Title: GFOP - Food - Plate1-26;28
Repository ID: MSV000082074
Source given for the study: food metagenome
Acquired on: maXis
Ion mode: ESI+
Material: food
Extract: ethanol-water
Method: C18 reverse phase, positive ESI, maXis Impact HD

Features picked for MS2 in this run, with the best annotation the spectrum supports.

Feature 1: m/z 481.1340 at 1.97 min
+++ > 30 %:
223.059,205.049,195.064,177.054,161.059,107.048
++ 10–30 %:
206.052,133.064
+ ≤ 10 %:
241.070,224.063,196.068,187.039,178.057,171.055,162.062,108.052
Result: Composition C22H25O12+; not identified further.
Annotated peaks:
  107.048: C7H7O+
  133.064: C9H9O+
  161.059: C10H9O2+
  177.054: C10H9O3+
  187.039: C11H7O3+
  195.064: C10H11O4+
  205.049: C11H9O4+
  223.059: C11H11O5+
  241.070: C11H13O6+

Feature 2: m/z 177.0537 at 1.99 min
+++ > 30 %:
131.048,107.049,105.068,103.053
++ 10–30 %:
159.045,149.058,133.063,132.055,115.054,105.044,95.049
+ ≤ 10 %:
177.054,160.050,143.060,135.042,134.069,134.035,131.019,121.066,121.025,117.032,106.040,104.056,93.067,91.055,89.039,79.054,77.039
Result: Composition C10H9O3+; not identified further. May be an in-source fragment of 1.
Annotated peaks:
  77.039: C6H5+ loss of C4H4O3
  79.054: C6H7+ loss of C4H2O3
  89.039: C7H5+ loss of C3H4O3
  95.049: C6H7O+ loss of C4H2O2
  103.053: C8H7+ loss of C2H2O3
  105.068: C8H9+ loss of C2O3
  107.049: C7H7O+ loss of C3H2O2
  115.054: C9H7+ loss of CH2O3
  117.032: C8H5O+ loss of C2H4O2
  131.048: C9H7O+ loss of CH2O2
  133.063: C9H9O+ loss of CO2
  149.058: C9H9O2+ loss of CO
  177.054: C10H9O3+ (precursor)

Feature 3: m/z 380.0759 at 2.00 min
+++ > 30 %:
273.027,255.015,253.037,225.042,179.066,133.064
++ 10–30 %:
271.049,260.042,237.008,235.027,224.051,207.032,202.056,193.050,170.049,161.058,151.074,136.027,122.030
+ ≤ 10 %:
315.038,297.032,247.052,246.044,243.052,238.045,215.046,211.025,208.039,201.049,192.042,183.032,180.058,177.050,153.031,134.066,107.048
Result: No confident match or formula.

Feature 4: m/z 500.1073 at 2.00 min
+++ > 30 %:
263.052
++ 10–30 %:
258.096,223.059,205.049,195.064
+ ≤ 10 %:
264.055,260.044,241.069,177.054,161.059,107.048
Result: Unassigned.

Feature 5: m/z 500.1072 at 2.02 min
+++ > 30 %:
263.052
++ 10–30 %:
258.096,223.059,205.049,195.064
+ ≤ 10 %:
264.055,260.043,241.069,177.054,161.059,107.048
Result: Unassigned.
